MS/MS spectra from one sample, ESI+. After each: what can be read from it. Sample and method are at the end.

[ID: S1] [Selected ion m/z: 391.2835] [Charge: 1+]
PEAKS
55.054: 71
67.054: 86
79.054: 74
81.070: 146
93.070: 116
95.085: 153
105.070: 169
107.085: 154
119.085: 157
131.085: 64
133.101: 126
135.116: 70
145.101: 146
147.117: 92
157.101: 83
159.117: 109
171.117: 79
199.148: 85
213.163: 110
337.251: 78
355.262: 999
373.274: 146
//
The ion is C24H39O4+. It comes off at 5.5 min.

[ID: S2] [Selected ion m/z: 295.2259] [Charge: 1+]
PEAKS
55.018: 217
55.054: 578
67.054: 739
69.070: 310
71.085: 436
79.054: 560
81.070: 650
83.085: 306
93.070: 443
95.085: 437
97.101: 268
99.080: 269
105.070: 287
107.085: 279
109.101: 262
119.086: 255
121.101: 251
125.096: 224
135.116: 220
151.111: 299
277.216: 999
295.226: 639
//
Main product ions: 277.216 C18H29O2+, 81.070 C6H9+, 67.054 C5H7+. The ion is C18H31O3+. It comes off at 5.5 min.

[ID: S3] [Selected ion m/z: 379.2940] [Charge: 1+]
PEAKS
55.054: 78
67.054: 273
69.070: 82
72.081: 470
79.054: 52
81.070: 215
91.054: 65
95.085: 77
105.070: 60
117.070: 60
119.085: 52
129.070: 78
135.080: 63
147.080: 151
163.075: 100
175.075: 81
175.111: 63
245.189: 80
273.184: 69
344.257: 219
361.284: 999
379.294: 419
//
Ion C22H39N2O3+, likely [M+H]+ of C22H38N2O3; structure open. It comes off at 5.5 min.

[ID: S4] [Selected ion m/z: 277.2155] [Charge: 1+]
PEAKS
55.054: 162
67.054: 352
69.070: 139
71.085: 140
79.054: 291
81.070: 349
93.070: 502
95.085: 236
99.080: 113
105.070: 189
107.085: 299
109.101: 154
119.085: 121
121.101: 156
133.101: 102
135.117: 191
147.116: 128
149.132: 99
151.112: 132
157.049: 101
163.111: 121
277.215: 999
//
The ion is C18H29O2+. It comes off at 5.5 min.

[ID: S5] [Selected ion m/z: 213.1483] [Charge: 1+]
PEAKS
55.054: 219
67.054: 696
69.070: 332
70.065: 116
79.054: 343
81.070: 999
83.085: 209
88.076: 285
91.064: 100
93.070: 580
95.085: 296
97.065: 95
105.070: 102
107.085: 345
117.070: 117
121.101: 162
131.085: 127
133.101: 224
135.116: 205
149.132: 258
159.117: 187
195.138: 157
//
Assigned ions: 107.085 C8H11+, 93.070 C7H9+, 81.070 C6H9+, 79.054 C6H7+, 69.070 C5H9+, 67.054 C5H7+. Formula only (level 4): ion C12H21O3+; adduct uncertain. It comes off at 5.5 min.

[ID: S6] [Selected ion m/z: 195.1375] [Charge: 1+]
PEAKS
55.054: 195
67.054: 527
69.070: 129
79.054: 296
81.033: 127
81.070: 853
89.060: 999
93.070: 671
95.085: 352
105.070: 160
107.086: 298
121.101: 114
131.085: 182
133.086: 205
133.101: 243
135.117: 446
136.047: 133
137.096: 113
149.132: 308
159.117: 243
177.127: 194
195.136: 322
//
The ion is C12H19O2+. It comes off at 5.5 min.

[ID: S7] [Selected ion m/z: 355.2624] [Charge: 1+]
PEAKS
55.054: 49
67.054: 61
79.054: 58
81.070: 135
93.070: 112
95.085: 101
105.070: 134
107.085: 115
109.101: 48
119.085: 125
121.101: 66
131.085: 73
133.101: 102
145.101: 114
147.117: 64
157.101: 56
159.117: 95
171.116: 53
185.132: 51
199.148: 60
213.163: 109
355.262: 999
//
Fragments: 105.070 C8H9+, 81.070 C6H9+. The ion is C24H35O2+. May be an in-source fragment. It comes off at 5.6 min.

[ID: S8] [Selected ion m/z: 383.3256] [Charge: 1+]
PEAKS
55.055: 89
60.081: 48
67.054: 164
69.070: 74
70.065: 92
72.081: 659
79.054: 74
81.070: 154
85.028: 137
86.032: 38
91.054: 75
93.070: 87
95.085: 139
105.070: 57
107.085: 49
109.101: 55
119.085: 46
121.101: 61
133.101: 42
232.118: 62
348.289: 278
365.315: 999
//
Fragment formulas: 365.315 C22H41N2O2+, 348.289 C22H38NO2+, 72.081 C4H10N+, 67.054 C5H7+. Ion C22H43N2O3+, likely [M+H]+ of C22H42N2O3; structure open. It comes off at 5.6 min.

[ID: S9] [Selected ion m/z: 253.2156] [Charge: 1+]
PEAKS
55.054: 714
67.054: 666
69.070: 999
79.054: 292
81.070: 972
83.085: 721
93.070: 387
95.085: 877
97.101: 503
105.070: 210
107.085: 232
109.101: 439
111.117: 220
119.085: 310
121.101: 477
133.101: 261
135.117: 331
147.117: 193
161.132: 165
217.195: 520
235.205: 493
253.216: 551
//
The ion is C16H29O2+. It comes off at 5.6 min.

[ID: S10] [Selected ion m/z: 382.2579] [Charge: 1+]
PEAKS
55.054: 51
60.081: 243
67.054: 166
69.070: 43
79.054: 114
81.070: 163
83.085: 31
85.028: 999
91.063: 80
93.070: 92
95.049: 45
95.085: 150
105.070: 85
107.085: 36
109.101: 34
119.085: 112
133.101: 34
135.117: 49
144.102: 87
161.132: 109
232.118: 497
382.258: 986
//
Fragment formulas: 232.118 C10H18NO5+, 85.028 C4H5O2+, 60.081 C3H10N+. Level 3: CAR 14:3;O | C21H35NO5 | [M+H]+. It comes off at 5.6 min.

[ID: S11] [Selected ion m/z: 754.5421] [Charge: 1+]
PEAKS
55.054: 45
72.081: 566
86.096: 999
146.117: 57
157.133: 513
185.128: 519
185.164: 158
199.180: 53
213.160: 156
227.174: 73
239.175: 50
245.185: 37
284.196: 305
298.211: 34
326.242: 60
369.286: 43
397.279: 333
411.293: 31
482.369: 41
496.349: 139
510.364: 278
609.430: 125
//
Peaks explained: 510.364 C26H48N5O5+, 284.196 C14H26N3O3+, 185.128 C9H17N2O2+, 157.133 C8H17N2O+, 86.096 C5H12N+, 72.081 C4H10N+. Ion C38H72N7O8+, likely [M+H]+ of C38H71N7O8; structure open. It comes off at 5.6 min.

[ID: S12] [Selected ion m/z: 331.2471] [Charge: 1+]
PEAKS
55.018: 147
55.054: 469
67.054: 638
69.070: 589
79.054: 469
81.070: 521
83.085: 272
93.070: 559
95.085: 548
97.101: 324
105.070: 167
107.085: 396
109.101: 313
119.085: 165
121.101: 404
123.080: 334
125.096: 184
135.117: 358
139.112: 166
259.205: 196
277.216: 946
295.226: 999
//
Assigned ions: 295.226 C18H31O3+, 277.216 C18H29O2+, 67.054 C5H7+. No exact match. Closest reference: FA 18:2;O ([M+H]+ 297.2424), shifted by +34.0055 (+H2O2). Ion C18H35O5+, neutral C18H34O5. The link is tentative. It comes off at 5.6 min.

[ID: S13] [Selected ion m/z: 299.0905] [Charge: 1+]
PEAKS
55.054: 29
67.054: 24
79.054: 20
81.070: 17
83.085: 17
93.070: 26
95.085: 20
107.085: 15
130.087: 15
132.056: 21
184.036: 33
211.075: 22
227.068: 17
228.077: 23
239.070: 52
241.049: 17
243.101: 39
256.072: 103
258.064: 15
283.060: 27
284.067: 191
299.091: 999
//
Peaks explained: 283.060 C16H11O5+, 243.101 C15H15O3+, 239.070 C15H11O3+, 55.054 C4H7+. The ion is C17H15O5+. Likely class: Isoflavonoids. It comes off at 5.6 min.

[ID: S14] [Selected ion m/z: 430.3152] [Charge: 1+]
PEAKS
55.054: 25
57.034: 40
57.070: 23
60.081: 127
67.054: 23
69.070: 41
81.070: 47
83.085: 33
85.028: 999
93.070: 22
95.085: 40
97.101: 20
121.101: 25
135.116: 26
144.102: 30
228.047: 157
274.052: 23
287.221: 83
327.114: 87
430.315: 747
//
CAR 16:1;O2, C23H43NO6, [M+H]+; acylcarnitine by its class-specific fragments. It comes off at 5.7 min.

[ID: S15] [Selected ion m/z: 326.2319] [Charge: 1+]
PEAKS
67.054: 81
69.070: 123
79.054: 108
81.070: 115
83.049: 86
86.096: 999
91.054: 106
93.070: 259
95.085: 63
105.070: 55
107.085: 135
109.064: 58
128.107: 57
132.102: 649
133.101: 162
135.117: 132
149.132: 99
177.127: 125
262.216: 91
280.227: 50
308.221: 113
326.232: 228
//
Ion C18H32NO4+, likely [M+H]+ of C18H31NO4; structure open. It comes off at 5.7 min.
Structure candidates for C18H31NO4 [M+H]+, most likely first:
  N-<9,10-dihydrojasmonoyl>-(S)-isoleucine, CCCCCC1C(=O)CCC1CC(=O)NC(C(=O)O)C(C)CC: 0.21
  not listed: 0.79

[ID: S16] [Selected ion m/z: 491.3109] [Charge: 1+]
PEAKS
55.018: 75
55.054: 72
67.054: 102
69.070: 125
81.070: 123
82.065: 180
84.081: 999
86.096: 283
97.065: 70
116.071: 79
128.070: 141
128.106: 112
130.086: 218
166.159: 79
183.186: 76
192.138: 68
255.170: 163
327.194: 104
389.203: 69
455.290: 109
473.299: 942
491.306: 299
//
The ion is C27H43N2O6+. It comes off at 5.7 min.

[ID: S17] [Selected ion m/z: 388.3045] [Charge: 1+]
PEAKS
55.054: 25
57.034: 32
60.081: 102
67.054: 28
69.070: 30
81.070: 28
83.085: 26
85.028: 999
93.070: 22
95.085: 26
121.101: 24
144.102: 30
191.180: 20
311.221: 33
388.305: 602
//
CAR 14:0;O, C21H41NO5, [M+H]+; acylcarnitine by its class-specific fragments. It comes off at 5.7 min.

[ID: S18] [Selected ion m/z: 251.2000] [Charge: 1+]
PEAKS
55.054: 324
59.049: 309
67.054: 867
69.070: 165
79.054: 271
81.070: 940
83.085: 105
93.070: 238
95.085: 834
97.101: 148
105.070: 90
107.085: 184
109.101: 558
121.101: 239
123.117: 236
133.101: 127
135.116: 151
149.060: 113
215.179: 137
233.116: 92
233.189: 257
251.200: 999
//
Fragment formulas: 81.070 C6H9+, 67.054 C5H7+. The ion is C16H27O2+. It comes off at 5.7 min.

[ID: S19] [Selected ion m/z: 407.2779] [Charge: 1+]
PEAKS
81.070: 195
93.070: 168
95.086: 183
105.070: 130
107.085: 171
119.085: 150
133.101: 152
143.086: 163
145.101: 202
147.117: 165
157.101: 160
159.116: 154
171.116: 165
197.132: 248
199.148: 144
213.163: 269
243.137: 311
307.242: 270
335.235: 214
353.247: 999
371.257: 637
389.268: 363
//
The precursor loses H2O (water) to 389.268, H4O2 (two waters) to 371.257. 3-alpha-7-beta-12-keto, C24H38O5, [M+H]+, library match (level 2). SMILES CC(CCC(=O)O)C1CCC2C3C(O)CC4CC(O)CCC4(C)C3CC(=O)C12C. It comes off at 5.7 min.

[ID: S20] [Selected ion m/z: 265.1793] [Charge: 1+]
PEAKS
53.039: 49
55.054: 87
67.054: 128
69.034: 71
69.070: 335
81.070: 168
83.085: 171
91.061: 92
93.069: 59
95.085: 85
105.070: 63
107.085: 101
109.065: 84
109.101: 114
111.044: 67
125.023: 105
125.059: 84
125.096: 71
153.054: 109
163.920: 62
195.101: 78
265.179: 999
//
The ion is C16H25O3+. It comes off at 5.7 min.

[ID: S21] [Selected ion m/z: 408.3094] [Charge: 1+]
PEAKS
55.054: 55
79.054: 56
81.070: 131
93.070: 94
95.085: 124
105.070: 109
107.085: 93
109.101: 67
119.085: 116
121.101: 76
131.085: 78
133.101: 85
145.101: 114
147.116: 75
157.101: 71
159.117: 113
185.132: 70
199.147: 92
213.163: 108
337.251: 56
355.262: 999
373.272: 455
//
Fragment formulas: 373.272 C24H37O3+, 355.262 C24H35O2+, 145.101 C11H13+, 119.085 C9H11+, 95.085 C7H11+, 81.070 C6H9+. The ion is C24H42NO4+. It comes off at 5.8 min.
Structure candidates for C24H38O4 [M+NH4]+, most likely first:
  Apocholic acid, CC(CCC(=O)O)C1CCC2=C3CCC4CC(O)CCC4(C)C3CC(O)C21C: 0.37
  7alpha-hydroxy-3-oxo-5beta-cholan-24-oate, CC(CCC(=O)O)C1CCC2C3C(O)CC4CC(=O)CCC4(C)C3CCC12C: 0.07
  not listed: 0.56

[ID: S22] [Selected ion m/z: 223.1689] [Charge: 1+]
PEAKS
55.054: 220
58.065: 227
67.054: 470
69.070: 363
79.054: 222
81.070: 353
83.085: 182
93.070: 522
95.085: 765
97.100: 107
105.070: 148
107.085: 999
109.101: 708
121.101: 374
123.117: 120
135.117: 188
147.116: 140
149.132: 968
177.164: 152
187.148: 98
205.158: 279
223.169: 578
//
Peaks explained: 149.132 C11H17+, 109.101 C8H13+, 107.085 C8H11+, 95.085 C7H11+. The ion is C14H23O2+. It comes off at 5.8 min.

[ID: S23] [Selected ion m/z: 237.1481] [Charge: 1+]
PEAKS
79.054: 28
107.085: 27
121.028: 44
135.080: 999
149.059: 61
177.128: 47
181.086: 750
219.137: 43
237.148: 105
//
The ion is C14H21O3+. It comes off at 5.8 min.

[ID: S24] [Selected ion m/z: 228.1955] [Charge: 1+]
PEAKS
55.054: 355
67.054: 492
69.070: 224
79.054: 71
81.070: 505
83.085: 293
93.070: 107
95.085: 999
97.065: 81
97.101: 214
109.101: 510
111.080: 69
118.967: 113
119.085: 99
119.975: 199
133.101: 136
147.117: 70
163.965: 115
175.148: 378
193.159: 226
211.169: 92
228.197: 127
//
Fragments: 109.101 C8H13+, 95.085 C7H11+, 81.070 C6H9+, 67.054 C5H7+. The ion is C13H26NO2+. It comes off at 5.8 min.

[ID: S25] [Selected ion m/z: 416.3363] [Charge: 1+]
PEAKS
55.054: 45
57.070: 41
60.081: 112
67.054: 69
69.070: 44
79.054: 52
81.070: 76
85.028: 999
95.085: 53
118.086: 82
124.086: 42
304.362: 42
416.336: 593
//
CAR 16:0;O, C23H45NO5, [M+H]+; acylcarnitine by its class-specific fragments. Only the carbons, unsaturation and extra oxygens of the chain are known. It comes off at 5.8 min.

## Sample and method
Source: Mus musculus
Instrument: Q Exactive
Extract: 70% methanol
Genotype: heterozygous Baat knockout
Material: feces
Data set: BAAT knockout mouse metabolome
Keywords: Mouse, bile acid, BAAT
